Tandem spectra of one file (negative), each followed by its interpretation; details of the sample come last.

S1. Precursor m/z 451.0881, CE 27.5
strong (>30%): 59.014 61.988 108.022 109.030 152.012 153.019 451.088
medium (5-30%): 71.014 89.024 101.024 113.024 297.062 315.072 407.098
The ion is C20H19O12-.
Peaks:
  451.088: precursor
  407.098: C19H19O10- (CO2 lost)
  315.072: C13H15O9-
  297.062: C13H13O8-
  153.019: C7H5O4-
  152.012: C7H4O4-•
  113.024: C5H5O3-
  109.030: C6H5O2-
  108.022: C6H4O2-•
  101.024: C4H5O3-
  89.024: C3H5O3-
  71.014: C3H3O2-
  59.014: C2H3O2-

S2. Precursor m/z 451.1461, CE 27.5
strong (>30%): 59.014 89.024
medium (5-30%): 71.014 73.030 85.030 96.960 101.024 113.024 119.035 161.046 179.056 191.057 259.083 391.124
Tentative composition C18H27O13-.
Peaks:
  259.083: C11H15O7-
  191.057: C7H11O6-
  179.056: C6H11O6-
  161.046: C6H9O5-
  119.035: C4H7O4-
  113.024: C5H5O3-
  101.024: C4H5O3-
  89.024: C3H5O3-
  85.030: C4H5O2-
  73.030: C3H5O2-
  71.014: C3H3O2-
  59.014: C2H3O2-

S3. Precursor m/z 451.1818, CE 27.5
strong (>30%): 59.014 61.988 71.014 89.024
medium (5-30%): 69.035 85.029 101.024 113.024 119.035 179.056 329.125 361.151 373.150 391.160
The ion is C19H31O12-.
Peaks:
  361.151: C16H25O9- (C3H6O3 lost)
  329.125: C15H21O8-
  179.056: C6H11O6-
  119.035: C4H7O4-
  113.024: C5H5O3-
  101.024: C4H5O3-
  89.024: C3H5O3-
  85.029: C4H5O2-
  71.014: C3H3O2-
  69.035: C4H5O-
  59.014: C2H3O2-

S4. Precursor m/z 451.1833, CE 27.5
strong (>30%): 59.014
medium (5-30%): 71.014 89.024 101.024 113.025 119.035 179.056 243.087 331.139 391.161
The ion is C19H31O12-.
Peaks:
  391.161: C17H27O10- (C2H4O2 lost)
  243.087: C11H15O6-
  179.056: C6H11O6-
  119.035: C4H7O4-
  113.025: C5H5O3-
  101.024: C4H5O3-
  89.024: C3H5O3-
  71.014: C3H3O2-
  59.014: C2H3O2-

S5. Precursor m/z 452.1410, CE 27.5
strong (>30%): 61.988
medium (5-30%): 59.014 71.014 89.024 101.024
Formula only (level 4): ion C17H26NO13-; adduct uncertain.
Peaks:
  101.024: C4H5O3-
  89.024: C3H5O3-
  71.014: C3H3O2-
  59.014: C2H3O2-

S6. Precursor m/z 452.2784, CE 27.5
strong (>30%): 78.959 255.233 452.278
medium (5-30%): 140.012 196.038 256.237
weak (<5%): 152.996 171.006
Fragments are those of a lysophosphatidylethanolamine. Mass fits LPE 16:0, C21H44NO7P, as [M-H]-.
Peaks:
  452.278: precursor
  255.233: C16H31O2-
  196.038: C5H11NO5P-
  171.006: C3H8O6P-
  152.996: C3H6O5P-
  140.012: C2H7NO4P-
  78.959: O3P-

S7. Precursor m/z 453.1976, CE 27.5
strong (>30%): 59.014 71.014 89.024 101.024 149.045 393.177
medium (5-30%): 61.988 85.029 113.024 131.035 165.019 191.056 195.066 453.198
The ion is C19H33O12-. Likely class: Fatty Acyls.
Peaks:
  453.198: precursor
  393.177: C17H29O10- (C2H4O2 lost)
  195.066: C10H11O4-
  191.056: C7H11O6-
  165.019: C8H5O4-
  149.045: C5H9O5-
  131.035: C5H7O4-
  113.024: C5H5O3-
  101.024: C4H5O3-
  89.024: C3H5O3-
  85.029: C4H5O2-
  71.014: C3H3O2-
  59.014: C2H3O2-

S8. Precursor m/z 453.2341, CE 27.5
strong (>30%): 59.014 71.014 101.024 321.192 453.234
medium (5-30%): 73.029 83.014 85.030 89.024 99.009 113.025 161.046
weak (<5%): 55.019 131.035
The ion is C20H37O11-. Likely class: Fatty Acyls.
Peaks:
  453.234: precursor
  321.192: C15H29O7-
  161.046: C6H9O5-
  131.035: C5H7O4-
  113.025: C5H5O3-
  101.024: C4H5O3-
  99.009: C4H3O3-
  89.024: C3H5O3-
  85.030: C4H5O2-
  83.014: C4H3O2-
  73.029: C3H5O2-
  71.014: C3H3O2-
  59.014: C2H3O2-
  55.019: C3H3O-

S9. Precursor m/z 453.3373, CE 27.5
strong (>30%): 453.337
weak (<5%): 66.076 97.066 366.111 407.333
The ion is C30H45O3-.
Peaks:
  453.337: precursor
  407.333: C29H43O- (CH2O2 lost)
  97.066: C6H9O-

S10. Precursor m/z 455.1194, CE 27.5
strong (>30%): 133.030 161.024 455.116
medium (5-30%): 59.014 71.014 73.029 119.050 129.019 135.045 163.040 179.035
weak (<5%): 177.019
C20H23O12-; most likely C20H24O12 as [M-H]-. No structure assigned.
Peaks:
  455.116: precursor
  179.035: C9H7O4-
  177.019: C9H5O4-
  163.040: C9H7O3-
  161.024: C9H5O3-
  135.045: C8H7O2-
  133.030: C8H5O2-
  129.019: C5H5O4-
  119.050: C8H7O-
  73.029: C3H5O2-
  71.014: C3H3O2-
  59.014: C2H3O2-

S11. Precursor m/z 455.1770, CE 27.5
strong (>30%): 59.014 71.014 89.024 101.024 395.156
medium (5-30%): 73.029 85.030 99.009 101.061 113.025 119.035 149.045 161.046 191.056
The ion is C18H31O13-.
Peaks:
  395.156: C16H27O11- (C2H4O2 lost)
  191.056: C7H11O6-
  161.046: C6H9O5-
  149.045: C5H9O5-
  119.035: C4H7O4-
  113.025: C5H5O3-
  101.061: C5H9O2-
  101.024: C4H5O3-
  99.009: C4H3O3-
  89.024: C3H5O3-
  85.030: C4H5O2-
  73.029: C3H5O2-
  71.014: C3H3O2-
  59.014: C2H3O2-

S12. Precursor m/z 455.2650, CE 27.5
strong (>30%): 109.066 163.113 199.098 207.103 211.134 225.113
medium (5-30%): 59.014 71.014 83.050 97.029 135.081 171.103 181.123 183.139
The ion is C24H39O8-.
Peaks:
  225.113: C12H17O4-
  211.134: C12H19O3-
  207.103: C12H15O3-
  199.098: C10H15O4-
  183.139: C11H19O2-
  181.123: C11H17O2-
  171.103: C9H15O3-
  163.113: C11H15O-
  135.081: C9H11O-
  109.066: C7H9O-
  97.029: C5H5O2-
  83.050: C5H7O-
  71.014: C3H3O2-
  59.014: C2H3O2-

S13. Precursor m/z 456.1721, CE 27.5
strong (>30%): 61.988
The ion is best explained as C17H30NO13-.

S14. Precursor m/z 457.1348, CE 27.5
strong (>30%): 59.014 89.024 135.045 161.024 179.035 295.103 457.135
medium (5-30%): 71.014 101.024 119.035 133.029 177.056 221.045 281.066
The ion is C20H25O12-.
Peaks:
  457.135: precursor
  295.103: C11H19O9-
  221.045: C11H9O5-
  179.035: C9H7O4-
  177.056: C10H9O3-
  161.024: C9H5O3-
  135.045: C8H7O2-
  133.029: C8H5O2-
  119.035: C4H7O4-
  101.024: C4H5O3-
  89.024: C3H5O3-
  71.014: C3H3O2-
  59.014: C2H3O2-

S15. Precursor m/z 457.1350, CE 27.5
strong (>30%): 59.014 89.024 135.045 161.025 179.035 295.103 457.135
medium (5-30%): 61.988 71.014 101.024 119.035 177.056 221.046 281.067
The ion is C20H25O12-.
Peaks:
  457.135: precursor
  295.103: C11H19O9-
  281.067: C13H13O7-
  221.046: C11H9O5-
  179.035: C9H7O4-
  177.056: C10H9O3-
  161.025: C9H5O3-
  135.045: C8H7O2-
  119.035: C4H7O4-
  101.024: C4H5O3-
  89.024: C3H5O3-
  71.014: C3H3O2-
  59.014: C2H3O2-

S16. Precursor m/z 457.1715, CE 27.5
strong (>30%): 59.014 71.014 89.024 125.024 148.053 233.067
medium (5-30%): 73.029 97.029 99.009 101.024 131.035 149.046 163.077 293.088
C21H29O11-; most likely C21H30O11 as [M-H]-. No structure assigned.
Peaks:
  293.088: C11H17O9-
  233.067: C9H13O7-
  163.077: C10H11O2-
  149.046: C5H9O5-
  148.053: C9H8O2-•
  131.035: C5H7O4-
  125.024: C6H5O3-
  101.024: C4H5O3-
  99.009: C4H3O3-
  97.029: C5H5O2-
  89.024: C3H5O3-
  73.029: C3H5O2-
  71.014: C3H3O2-
  59.014: C2H3O2-
Possible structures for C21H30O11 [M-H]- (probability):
  0.46 2-Methoxy-4-allylphenyl 6-O-apio-furanosyl-glucopyranoside, C=CCc1ccc(OC2OC(COC3OCC(O)(CO)C3O)C(O)C(O)C2O)c(OC)c1
  0.05 Gein, C=CCc1ccc(OC2OC(COC3OCC(O)C(O)C3O)C(O)C(O)C2O)c(OC)c1
  0.49 something else

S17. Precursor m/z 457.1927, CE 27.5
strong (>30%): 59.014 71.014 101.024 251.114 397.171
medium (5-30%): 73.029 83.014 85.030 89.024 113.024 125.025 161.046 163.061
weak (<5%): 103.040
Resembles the [M+CH3COO]- spectrum of Trehalose (OCC1OC(OC2OC(CO)C(O)C(O)C2O)C(O)C(O)C1O, m/z 401.1301); the precursor differs by +C4H8. So [M+CH3COO]- of C16H30O11. Treat the relationship as a lead only.
Peaks:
  397.171: C16H29O11- (C2H4O2 lost)
  161.046: C6H9O5-
  113.024: C5H5O3-
  101.024: C4H5O3-
  89.024: C3H5O3-
  85.030: C4H5O2-
  83.014: C4H3O2-
  73.029: C3H5O2-
  71.014: C3H3O2-
  59.014: C2H3O2-

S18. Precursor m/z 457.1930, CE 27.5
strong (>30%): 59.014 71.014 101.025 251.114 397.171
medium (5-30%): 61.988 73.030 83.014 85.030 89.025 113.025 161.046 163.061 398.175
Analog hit: Trehalose | OCC1OC(OC2OC(CO)C(O)C(O)C2O)C(O)C(O)C1O | [M+CH3COO]- | delta +56.0626 | +C4H8. Formula C16H30O11, [M+CH3COO]-. Treat the relationship as a lead only.
Peaks:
  397.171: C16H29O11- (C2H4O2 lost)
  161.046: C6H9O5-
  113.025: C5H5O3-
  101.025: C4H5O3-
  89.025: C3H5O3-
  85.030: C4H5O2-
  83.014: C4H3O2-
  73.030: C3H5O2-
  71.014: C3H3O2-
  59.014: C2H3O2-

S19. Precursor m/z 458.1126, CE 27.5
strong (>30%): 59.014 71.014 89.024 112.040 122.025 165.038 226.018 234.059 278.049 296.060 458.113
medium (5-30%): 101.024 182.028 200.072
Formula only (level 4): C19H25NO10S, [M-H]-.
Peaks:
  458.113: precursor
  296.060: C13H14NO5S-
  278.049: C13H12NO4S-
  234.059: C12H12NO2S-
  226.018: C9H8NO4S-
  200.072: C12H10NO2-
  182.028: C8H8NO2S-
  165.038: C9H9OS-
  122.025: C6H4NO2-
  112.040: C5H6NO2-
  101.024: C4H5O3-
  89.024: C3H5O3-
  71.014: C3H3O2-
  59.014: C2H3O2-

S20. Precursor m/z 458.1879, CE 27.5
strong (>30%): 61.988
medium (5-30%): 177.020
Precursor ion composition C17H32NO13-; no structure assigned.
Peaks:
  177.020: C9H5O4-

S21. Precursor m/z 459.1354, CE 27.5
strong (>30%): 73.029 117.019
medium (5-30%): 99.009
Tentative composition C16H27O15-.
Peaks:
  117.019: C4H5O4-
  99.009: C4H3O3-
  73.029: C3H5O2-

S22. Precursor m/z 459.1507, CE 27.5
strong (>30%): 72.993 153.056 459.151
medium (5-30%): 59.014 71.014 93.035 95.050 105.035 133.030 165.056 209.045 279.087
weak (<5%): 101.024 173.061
C20H27O12-; most likely C20H28O12 as [M-H]-. No structure assigned.
Peaks:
  459.151: precursor
  279.087: C14H15O6-
  209.045: C10H9O5-
  173.061: C11H9O2-
  165.056: C9H9O3-
  153.056: C8H9O3-
  133.030: C8H5O2-
  105.035: C7H5O-
  101.024: C4H5O3-
  95.050: C6H7O-
  93.035: C6H5O-
  72.993: C2HO3-
  71.014: C3H3O2-
  59.014: C2H3O2-
Possible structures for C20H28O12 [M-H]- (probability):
  0.21 C=CC1C(OC2OC(CO)C(O)C(O)C2O)OC=C(C(=O)OC)C1C=CCC(O)C(=O)O (in silico)
  0.79 something else

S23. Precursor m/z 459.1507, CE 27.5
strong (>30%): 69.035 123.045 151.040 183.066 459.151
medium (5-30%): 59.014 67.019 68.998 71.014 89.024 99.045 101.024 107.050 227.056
C20H27O12-; most likely C20H28O12 as [M-H]-. No structure assigned.
Peaks:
  459.151: precursor
  227.056: C10H11O6-
  183.066: C9H11O4-
  151.040: C8H7O3-
  123.045: C7H7O2-
  107.050: C7H7O-
  101.024: C4H5O3-
  99.045: C5H7O2-
  89.024: C3H5O3-
  71.014: C3H3O2-
  69.035: C4H5O-
  68.998: C3HO2-
  67.019: C4H3O-
  59.014: C2H3O2-

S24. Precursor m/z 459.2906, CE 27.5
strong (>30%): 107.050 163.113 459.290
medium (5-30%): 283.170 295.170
C31H39O3-; most likely C31H40O3 as [M-H]-. No structure assigned. Likely class: Benzene and substituted derivatives.
Peaks:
  459.290: precursor
  295.170: C20H23O2-
  283.170: C19H23O2-
  163.113: C11H15O-
  107.050: C7H7O-
Possible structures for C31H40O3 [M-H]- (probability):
  0.48 Cc1cc(Cc2cc(C)cc(C(C)(C)C)c2O)c(O)c(Cc2cc(C)cc(C(C)(C)C)c2O)c1
  0.05 CCCCc1cc(C)cc(Cc2cc(C)cc(Cc3cc(C)cc(CCCC)c3O)c2O)c1O
  0.47 something else

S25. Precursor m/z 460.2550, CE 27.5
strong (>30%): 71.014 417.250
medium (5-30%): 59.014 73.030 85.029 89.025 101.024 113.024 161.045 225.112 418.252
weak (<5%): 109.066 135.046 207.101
The ion is C22H38NO9-.
Peaks:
  417.250: C21H37O8- (HNCO lost)
  161.045: C6H9O5-
  135.046: C8H7O2-
  113.024: C5H5O3-
  109.066: C7H9O-
  101.024: C4H5O3-
  89.025: C3H5O3-
  85.029: C4H5O2-
  73.030: C3H5O2-
  71.014: C3H3O2-
  59.014: C2H3O2-

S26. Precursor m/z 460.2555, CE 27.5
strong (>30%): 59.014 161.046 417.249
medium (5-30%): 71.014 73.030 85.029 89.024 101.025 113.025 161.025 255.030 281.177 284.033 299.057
The ion is C22H38NO9-.
Peaks:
  417.249: C21H37O8- (HNCO lost)
  281.177: C16H25O4-
  161.046: C6H9O5-
  161.025: C9H5O3-
  113.025: C5H5O3-
  101.025: C4H5O3-
  89.024: C3H5O3-
  85.029: C4H5O2-
  73.030: C3H5O2-
  71.014: C3H3O2-
  59.014: C2H3O2-

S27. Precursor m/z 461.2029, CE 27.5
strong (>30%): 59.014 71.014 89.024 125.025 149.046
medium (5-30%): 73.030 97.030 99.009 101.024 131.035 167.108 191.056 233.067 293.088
C21H33O11-; most likely C21H34O11 as [M-H]-. No structure assigned.
Peaks:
  293.088: C11H17O9-
  233.067: C9H13O7-
  191.056: C7H11O6-
  167.108: C10H15O2-
  149.046: C5H9O5-
  131.035: C5H7O4-
  125.025: C6H5O3-
  101.024: C4H5O3-
  99.009: C4H3O3-
  97.030: C5H5O2-
  89.024: C3H5O3-
  73.030: C3H5O2-
  71.014: C3H3O2-
  59.014: C2H3O2-

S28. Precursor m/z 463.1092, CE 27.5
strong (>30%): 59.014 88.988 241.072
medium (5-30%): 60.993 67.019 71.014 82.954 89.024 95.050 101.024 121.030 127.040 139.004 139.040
C18H23O14-; most likely C18H24O14 as [M-H]-. No structure assigned.
Peaks:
  241.072: C11H13O6-
  139.040: C7H7O3-
  127.040: C6H7O3-
  121.030: C7H5O2-
  101.024: C4H5O3-
  95.050: C6H7O-
  89.024: C3H5O3-
  88.988: C2HO4-
  71.014: C3H3O2-
  67.019: C4H3O-
  60.993: CHO3-
  59.014: C2H3O2-

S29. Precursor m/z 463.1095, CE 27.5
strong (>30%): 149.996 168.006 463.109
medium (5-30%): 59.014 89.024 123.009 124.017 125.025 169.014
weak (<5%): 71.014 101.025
C18H23O14-; most likely C18H24O14 as [M-H]-. No structure assigned.
Peaks:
  463.109: precursor
  169.014: C7H5O5-
  168.006: C7H4O5-•
  125.025: C6H5O3-
  124.017: C6H4O3-•
  101.025: C4H5O3-
  89.024: C3H5O3-
  71.014: C3H3O2-
  59.014: C2H3O2-

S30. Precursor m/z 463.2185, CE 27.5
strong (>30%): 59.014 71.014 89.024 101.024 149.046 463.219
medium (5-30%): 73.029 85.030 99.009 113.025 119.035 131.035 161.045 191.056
C21H35O11-; most likely C21H36O11 as [M-H]-. No structure assigned.
Peaks:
  463.219: precursor
  191.056: C7H11O6-
  161.045: C6H9O5-
  149.046: C5H9O5-
  131.035: C5H7O4-
  119.035: C4H7O4-
  113.025: C5H5O3-
  101.024: C4H5O3-
  99.009: C4H3O3-
  89.024: C3H5O3-
  85.030: C4H5O2-
  73.029: C3H5O2-
  71.014: C3H3O2-
  59.014: C2H3O2-

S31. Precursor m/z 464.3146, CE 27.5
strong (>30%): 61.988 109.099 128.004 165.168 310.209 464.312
Unknown.

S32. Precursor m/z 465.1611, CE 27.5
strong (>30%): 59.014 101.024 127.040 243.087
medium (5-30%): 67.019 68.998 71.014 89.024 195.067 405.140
The ion is C19H29O13-.
Peaks:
  243.087: C11H15O6-
  195.067: C10H11O4-
  127.040: C6H7O3-
  101.024: C4H5O3-
  89.024: C3H5O3-
  71.014: C3H3O2-
  68.998: C3HO2-
  67.019: C4H3O-
  59.014: C2H3O2-
Possible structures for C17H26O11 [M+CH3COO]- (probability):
  0.10 Morroniside, COC(=O)C1=COC(OC2OC(CO)C(O)C(O)C2O)C2C(C)OC(O)CC12
  0.05 C=CC1C(OC2OC(CO)C(O)C(O)C2O)OC=C(C(=O)OC)C1CC(O)O
  0.85 something else

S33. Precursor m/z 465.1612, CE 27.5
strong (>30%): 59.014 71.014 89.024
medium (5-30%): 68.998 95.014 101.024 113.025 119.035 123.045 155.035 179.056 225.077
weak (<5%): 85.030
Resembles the [M+HCOO]- spectrum of Kanokoside A (CC(C)CC(=O)OC1OC=C(COC2OC(CO)C(O)C(O)C2O)C2C3OC3C(O)(CO)C12, m/z 521.1876); the precursor differs by -C3H4O. Formula C18H28O11, [M+HCOO]-. The link is tentative.
Peaks:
  179.056: C6H11O6-
  155.035: C7H7O4-
  119.035: C4H7O4-
  113.025: C5H5O3-
  101.024: C4H5O3-
  95.014: C5H3O2-
  89.024: C3H5O3-
  85.030: C4H5O2-
  71.014: C3H3O2-
  68.998: C3HO2-
  59.014: C2H3O2-
